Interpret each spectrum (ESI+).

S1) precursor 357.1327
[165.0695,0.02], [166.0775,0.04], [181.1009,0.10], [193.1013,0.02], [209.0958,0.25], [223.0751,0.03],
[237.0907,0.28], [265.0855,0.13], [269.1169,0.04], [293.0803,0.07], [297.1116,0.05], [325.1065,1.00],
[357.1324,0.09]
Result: Likely formula C20H20O6 ([M+H]+, ion C20H21O6+). (p = 0.85). tR 294 s.
Peaks: 181.1009 = C14H13+ | 209.0958 = C15H13O+ | 237.0907 = C16H13O2+ | 265.0855 = C17H13O3+ | 293.0803 = C18H13O4+ | 297.1116 = C18H17O4+ | 325.1065 = C19H17O5+ | 357.1324 = precursor

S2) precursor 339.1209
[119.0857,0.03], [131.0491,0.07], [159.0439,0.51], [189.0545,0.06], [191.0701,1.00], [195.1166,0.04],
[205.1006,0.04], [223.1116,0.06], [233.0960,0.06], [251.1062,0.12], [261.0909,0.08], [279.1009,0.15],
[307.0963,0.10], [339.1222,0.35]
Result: The ion is C20H19O5+. (p = 0.99). tR 288 s.
Peaks: 131.0491 = C9H7O+ | 159.0439 = C10H7O2+ | 189.0545 = C11H9O3+ | 191.0701 = C11H11O3+ | 195.1166 = C15H15+ | 223.1116 = C16H15O+ | 233.0960 = C17H13O+ | 251.1062 = C17H15O2+ | 261.0909 = C18H13O2+ | 307.0963 = C19H15O4+ | 339.1222 = precursor

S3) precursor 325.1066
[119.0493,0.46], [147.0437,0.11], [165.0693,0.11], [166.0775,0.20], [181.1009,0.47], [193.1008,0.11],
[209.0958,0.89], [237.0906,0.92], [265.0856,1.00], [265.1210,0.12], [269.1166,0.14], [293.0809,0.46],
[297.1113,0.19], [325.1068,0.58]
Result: The ion is C19H17O5+. (p = 0.99). tR 275 s.
Peaks: 119.0493 = C8H7O+ | 147.0437 = C9H7O2+ | 165.0693 = C13H9+ | 166.0775 = C13H10+• | 181.1009 = C14H13+ | 193.1008 = C15H13+ | 209.0958 = C15H13O+ | 237.0906 = C16H13O2+ | 265.0856 = C17H13O3+ | 269.1166 = C17H17O3+ | 293.0809 = C18H13O4+ | 325.1068 = precursor

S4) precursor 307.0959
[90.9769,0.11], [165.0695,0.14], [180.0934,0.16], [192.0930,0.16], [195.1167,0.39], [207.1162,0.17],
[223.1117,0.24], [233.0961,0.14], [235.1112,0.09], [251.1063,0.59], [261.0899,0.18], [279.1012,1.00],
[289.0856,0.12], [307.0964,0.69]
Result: The ion is C19H15O4+. (p = 0.98). tR 293 s.
Peaks: 165.0695 = C13H9+ | 180.0934 = C14H12+• | 192.0930 = C15H12+• | 207.1162 = C16H15+ | 223.1117 = C16H15O+ | 233.0961 = C17H13O+ | 235.1112 = C17H15O+ | 251.1063 = C17H15O2+ | 279.1012 = C18H15O3+ | 289.0856 = C19H13O3+ | 307.0964 = precursor

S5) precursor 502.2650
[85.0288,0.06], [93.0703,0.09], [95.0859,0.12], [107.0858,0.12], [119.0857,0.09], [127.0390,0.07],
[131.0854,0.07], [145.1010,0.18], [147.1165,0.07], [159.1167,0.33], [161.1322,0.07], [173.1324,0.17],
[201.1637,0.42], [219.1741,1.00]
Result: Likely formula C24H36O10 ([M+NH4]+, ion C24H40NO10+). (p = 0.98). tR 253 s.
Peaks: 85.0288 = C4H5O2+ | 93.0703 = C7H9+ | 95.0859 = C7H11+ | 107.0858 = C8H11+ | 119.0857 = C9H11+ | 127.0390 = C6H7O3+ | 131.0854 = C10H11+ | 145.1010 = C11H13+ | 147.1165 = C11H15+ | 159.1167 = C12H15+ | 161.1322 = C12H17+ | 173.1324 = C13H17+ | 201.1637 = C15H21+ | 219.1741 = C15H23O+

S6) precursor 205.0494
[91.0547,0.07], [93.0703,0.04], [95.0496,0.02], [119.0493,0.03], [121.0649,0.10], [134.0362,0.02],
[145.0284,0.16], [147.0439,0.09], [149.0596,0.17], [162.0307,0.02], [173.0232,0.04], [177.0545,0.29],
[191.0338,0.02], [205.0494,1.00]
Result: The ion is C11H9O4+. (p = 1.00). tR 250 s.
Peaks: 91.0547 = C7H7+ | 119.0493 = C8H7O+ | 121.0649 = C8H9O+ | 145.0284 = C9H5O2+ | 147.0439 = C9H7O2+ | 149.0596 = C9H9O2+ | 177.0545 = C10H9O3+ | 191.0338 = C10H7O4+ | 205.0494 = precursor

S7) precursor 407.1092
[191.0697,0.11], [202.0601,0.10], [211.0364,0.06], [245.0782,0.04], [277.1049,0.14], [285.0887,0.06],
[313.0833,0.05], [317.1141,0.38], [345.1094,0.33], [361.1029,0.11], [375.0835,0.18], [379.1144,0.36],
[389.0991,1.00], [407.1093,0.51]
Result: The ion is C21H20NaO7+. This ion alone may not settle the call. (p = 0.91). tR 267 s.
Peaks: 191.0697 = C11H11O3+ | 211.0364 = C11H8NaO3+ | 285.0887 = C18H14NaO2+ | 313.0833 = C19H14NaO3+ | 345.1094 = C20H18NaO4+ | 375.0835 = C20H16NaO6+ | 389.0991 = C21H18NaO6+ | 407.1093 = precursor

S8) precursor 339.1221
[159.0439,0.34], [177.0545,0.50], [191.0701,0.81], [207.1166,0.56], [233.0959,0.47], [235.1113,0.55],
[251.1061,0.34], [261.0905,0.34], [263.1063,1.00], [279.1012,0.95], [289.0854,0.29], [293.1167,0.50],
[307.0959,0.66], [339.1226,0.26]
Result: The ion is C20H19O5+. (p = 0.99). tR 262 s.
Peaks: 159.0439 = C10H7O2+ | 177.0545 = C10H9O3+ | 191.0701 = C11H11O3+ | 207.1166 = C16H15+ | 233.0959 = C17H13O+ | 235.1113 = C17H15O+ | 251.1061 = C17H15O2+ | 261.0905 = C18H13O2+ | 263.1063 = C18H15O2+ | 279.1012 = C18H15O3+ | 289.0854 = C19H13O3+ | 293.1167 = C19H17O3+ | 307.0959 = C19H15O4+ | 339.1226 = precursor

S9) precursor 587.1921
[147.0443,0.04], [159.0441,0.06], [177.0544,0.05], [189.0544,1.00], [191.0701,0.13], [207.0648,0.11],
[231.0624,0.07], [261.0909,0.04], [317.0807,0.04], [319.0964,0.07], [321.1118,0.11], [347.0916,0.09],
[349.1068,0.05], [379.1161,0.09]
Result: Unassigned. tR 270 s.

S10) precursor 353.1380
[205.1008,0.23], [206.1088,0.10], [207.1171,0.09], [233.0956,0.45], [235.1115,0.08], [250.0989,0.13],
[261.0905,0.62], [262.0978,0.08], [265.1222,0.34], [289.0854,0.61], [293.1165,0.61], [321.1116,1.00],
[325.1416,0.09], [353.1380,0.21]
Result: The ion is C21H21O5+. (p = 1.00). tR 277 s.
Peaks: 205.1008 = C16H13+ | 207.1171 = C16H15+ | 233.0956 = C17H13O+ | 235.1115 = C17H15O+ | 250.0989 = C17H14O2+• | 261.0905 = C18H13O2+ | 265.1222 = C18H17O2+ | 289.0854 = C19H13O3+ | 293.1165 = C19H17O3+ | 321.1116 = C20H17O4+ | 353.1380 = precursor

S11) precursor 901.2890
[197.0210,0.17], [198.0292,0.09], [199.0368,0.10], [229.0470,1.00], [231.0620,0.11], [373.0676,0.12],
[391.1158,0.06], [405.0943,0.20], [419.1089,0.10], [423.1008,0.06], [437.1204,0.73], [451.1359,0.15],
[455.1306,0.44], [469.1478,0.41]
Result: Unassigned. tR 260 s.

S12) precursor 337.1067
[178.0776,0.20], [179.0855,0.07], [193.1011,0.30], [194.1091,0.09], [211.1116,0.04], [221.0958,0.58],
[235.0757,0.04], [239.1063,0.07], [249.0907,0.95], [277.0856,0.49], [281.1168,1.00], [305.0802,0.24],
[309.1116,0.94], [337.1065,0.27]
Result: Tentative composition C20H17O5+. (p = 0.66). tR 289 s.
Peaks: 178.0776 = C14H10+• | 179.0855 = C14H11+ | 193.1011 = C15H13+ | 221.0958 = C16H13O+ | 235.0757 = C16H11O2+ | 239.1063 = C16H15O2+ | 249.0907 = C17H13O2+ | 277.0856 = C18H13O3+ | 281.1168 = C18H17O3+ | 305.0802 = C19H13O4+ | 309.1116 = C19H17O4+ | 337.1065 = precursor

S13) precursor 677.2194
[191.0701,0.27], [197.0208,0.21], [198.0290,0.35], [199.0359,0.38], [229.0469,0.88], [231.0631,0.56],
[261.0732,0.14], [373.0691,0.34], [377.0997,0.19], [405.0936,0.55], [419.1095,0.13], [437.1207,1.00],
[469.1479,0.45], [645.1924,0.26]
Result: Likely formula C34H38O13 ([M+Na]+, ion C34H38NaO13+). (p = 0.92). tR 294 s.
Peaks: 191.0701 = C11H11O3+ | 197.0208 = C10H6NaO3+ | 198.0290 = C10H7NaO3+• | 199.0359 = C10H8NaO3+ | 229.0469 = C11H10NaO4+ | 231.0631 = C11H12NaO4+ | 261.0732 = C12H14NaO5+ | 373.0691 = C20H14NaO6+ | 377.0997 = C20H18NaO6+ | 419.1095 = C22H20NaO7+ | 437.1207 = C22H22NaO8+ | 469.1479 = C23H26NaO9+

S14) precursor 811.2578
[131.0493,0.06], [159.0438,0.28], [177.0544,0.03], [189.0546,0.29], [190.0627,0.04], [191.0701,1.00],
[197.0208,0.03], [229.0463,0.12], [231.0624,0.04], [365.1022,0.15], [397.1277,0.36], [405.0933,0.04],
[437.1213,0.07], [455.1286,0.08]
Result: Unassigned. tR 252 s.

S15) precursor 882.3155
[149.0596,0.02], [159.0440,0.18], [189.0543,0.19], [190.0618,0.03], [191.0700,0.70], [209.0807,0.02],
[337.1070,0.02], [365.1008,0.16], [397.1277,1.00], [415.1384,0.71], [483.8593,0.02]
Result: No confident match or formula. tR 267 s.

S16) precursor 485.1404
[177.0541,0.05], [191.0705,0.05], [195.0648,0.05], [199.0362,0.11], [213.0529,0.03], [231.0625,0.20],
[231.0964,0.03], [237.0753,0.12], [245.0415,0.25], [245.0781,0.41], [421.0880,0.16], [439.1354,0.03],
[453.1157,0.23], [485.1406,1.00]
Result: Likely formula C23H26O10 ([M+Na]+, ion C23H26NaO10+). (p = 0.92). tR 269 s.
Peaks: 177.0541 = C10H9O3+ | 191.0705 = C11H11O3+ | 195.0648 = C10H11O4+ | 199.0362 = C10H8NaO3+ | 213.0529 = C11H10NaO3+ | 231.0625 = C11H12NaO4+ | 237.0753 = C12H13O5+ | 245.0415 = C11H10NaO5+ | 245.0781 = C12H14NaO4+ | 453.1157 = C22H22NaO9+ | 485.1406 = precursor

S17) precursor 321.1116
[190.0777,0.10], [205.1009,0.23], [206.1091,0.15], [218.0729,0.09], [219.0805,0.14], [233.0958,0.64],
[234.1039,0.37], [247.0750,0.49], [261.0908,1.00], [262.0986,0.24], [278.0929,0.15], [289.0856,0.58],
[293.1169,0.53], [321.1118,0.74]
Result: The ion is C20H17O4+. (p = 0.99). tR 292 s.
Peaks: 205.1009 = C16H13+ | 206.1091 = C16H14+• | 219.0805 = C16H11O+ | 233.0958 = C17H13O+ | 234.1039 = C17H14O+• | 247.0750 = C17H11O2+ | 261.0908 = C18H13O2+ | 262.0986 = C18H14O2+• | 289.0856 = C19H13O3+ | 293.1169 = C19H17O3+ | 321.1118 = precursor

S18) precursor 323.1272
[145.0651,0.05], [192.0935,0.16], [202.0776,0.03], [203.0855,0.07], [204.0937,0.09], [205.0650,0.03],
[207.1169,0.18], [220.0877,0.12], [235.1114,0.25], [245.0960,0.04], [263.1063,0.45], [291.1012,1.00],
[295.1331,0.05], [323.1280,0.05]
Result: The ion is C20H19O4+. (p = 0.99). tR 249 s.
Peaks: 145.0651 = C10H9O+ | 192.0935 = C15H12+• | 203.0855 = C16H11+ | 207.1169 = C16H15+ | 220.0877 = C16H12O+• | 235.1114 = C17H15O+ | 263.1063 = C18H15O2+ | 291.1012 = C19H15O3+ | 295.1331 = C19H19O3+ | 323.1280 = precursor

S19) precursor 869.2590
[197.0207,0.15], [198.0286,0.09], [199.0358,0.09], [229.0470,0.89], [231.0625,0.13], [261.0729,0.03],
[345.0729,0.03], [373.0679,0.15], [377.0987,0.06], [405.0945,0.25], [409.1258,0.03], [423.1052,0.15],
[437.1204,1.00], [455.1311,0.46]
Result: No confident match or formula. tR 248 s.

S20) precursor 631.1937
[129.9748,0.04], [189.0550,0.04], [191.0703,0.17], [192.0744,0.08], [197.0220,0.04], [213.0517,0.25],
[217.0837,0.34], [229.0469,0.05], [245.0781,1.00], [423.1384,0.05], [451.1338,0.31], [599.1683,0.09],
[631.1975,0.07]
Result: Unknown. tR 256 s.

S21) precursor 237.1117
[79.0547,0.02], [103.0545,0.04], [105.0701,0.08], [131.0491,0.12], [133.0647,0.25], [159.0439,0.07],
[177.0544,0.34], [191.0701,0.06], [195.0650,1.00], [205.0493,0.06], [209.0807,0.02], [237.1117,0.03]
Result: Likely formula C13H16O4 ([M+H]+, ion C13H17O4+). (p = 0.90). tR 249 s.
Peaks: 105.0701 = C8H9+ | 131.0491 = C9H7O+ | 133.0647 = C9H9O+ | 159.0439 = C10H7O2+ | 177.0544 = C10H9O3+ | 191.0701 = C11H11O3+ | 195.0650 = C10H11O4+ | 237.1117 = precursor

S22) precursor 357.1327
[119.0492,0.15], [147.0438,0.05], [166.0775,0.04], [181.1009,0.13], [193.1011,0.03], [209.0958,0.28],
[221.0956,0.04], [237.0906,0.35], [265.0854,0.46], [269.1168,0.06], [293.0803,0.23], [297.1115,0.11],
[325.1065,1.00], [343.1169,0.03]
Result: The ion is C20H21O6+. (p = 0.94). tR 274 s.
Peaks: 119.0492 = C8H7O+ | 147.0438 = C9H7O2+ | 181.1009 = C14H13+ | 209.0958 = C15H13O+ | 237.0906 = C16H13O2+ | 265.0854 = C17H13O3+ | 269.1168 = C17H17O3+ | 293.0803 = C18H13O4+ | 297.1115 = C18H17O4+ | 325.1065 = C19H17O5+

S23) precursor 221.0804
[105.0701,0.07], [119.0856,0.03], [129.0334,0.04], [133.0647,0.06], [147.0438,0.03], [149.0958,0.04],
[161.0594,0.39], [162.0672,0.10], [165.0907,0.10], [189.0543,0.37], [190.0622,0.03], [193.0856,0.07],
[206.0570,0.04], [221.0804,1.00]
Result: The ion is C12H13O4+. (p = 1.00). tR 280 s.
Peaks: 105.0701 = C8H9+ | 119.0856 = C9H11+ | 129.0334 = C9H5O+ | 133.0647 = C9H9O+ | 147.0438 = C9H7O2+ | 149.0958 = C10H13O+ | 161.0594 = C10H9O2+ | 162.0672 = C10H10O2+• | 165.0907 = C10H13O2+ | 189.0543 = C11H9O3+ | 193.0856 = C11H13O3+ | 206.0570 = C11H10O4+• | 221.0804 = precursor

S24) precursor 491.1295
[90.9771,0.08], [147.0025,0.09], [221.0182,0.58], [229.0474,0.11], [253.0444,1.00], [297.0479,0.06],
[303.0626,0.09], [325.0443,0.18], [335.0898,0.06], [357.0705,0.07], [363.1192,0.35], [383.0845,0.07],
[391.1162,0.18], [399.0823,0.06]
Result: Unknown. tR 281 s.

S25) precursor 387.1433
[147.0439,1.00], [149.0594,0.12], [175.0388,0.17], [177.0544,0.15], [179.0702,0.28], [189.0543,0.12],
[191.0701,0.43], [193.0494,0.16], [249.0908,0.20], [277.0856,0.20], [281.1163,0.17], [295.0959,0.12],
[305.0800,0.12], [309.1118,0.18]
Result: Tentative composition C21H23O7+. (p = 0.69). tR 271 s.
Peaks: 147.0439 = C9H7O2+ | 149.0594 = C9H9O2+ | 175.0388 = C10H7O3+ | 177.0544 = C10H9O3+ | 179.0702 = C10H11O3+ | 189.0543 = C11H9O3+ | 191.0701 = C11H11O3+ | 193.0494 = C10H9O4+ | 249.0908 = C17H13O2+ | 277.0856 = C18H13O3+ | 295.0959 = C18H15O4+ | 309.1118 = C19H17O4+

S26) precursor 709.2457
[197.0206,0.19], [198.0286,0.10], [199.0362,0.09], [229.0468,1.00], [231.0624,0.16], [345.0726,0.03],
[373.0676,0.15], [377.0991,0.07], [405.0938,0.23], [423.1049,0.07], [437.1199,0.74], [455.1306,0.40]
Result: No confident match or formula. tR 266 s.

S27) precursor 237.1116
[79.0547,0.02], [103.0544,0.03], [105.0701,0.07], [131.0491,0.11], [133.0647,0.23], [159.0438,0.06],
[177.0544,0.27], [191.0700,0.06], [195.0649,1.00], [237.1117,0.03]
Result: Likely formula C13H16O4 ([M+H]+, ion C13H17O4+). (p = 0.90). tR 278 s.
Peaks: 105.0701 = C8H9+ | 131.0491 = C9H7O+ | 133.0647 = C9H9O+ | 159.0438 = C10H7O2+ | 177.0544 = C10H9O3+ | 191.0700 = C11H11O3+ | 195.0649 = C10H11O4+ | 237.1117 = precursor

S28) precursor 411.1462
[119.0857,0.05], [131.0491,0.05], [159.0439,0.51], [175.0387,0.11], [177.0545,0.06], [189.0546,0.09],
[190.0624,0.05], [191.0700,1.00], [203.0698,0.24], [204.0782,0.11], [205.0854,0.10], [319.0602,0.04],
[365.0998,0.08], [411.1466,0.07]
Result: Unknown. tR 271 s.

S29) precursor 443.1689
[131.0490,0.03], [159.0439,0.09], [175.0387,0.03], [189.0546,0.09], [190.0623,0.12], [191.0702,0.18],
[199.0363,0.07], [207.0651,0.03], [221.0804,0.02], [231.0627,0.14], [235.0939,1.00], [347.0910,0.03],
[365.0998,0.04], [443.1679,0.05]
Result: No annotation. tR 289 s.

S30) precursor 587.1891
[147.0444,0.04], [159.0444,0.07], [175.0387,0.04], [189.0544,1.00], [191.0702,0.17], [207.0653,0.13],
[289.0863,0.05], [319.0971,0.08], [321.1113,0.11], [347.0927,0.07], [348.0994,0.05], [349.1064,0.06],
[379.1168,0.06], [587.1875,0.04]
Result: Unassigned. tR 271 s.

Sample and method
Source: Stachytarpheta cayennensis
Acquired on: Q Exactive
Method: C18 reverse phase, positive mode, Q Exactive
Latitude and longitude as deposited: 21.59 N, 157.96 W
Extract: methanol-water (4:1)
Material: plant
Data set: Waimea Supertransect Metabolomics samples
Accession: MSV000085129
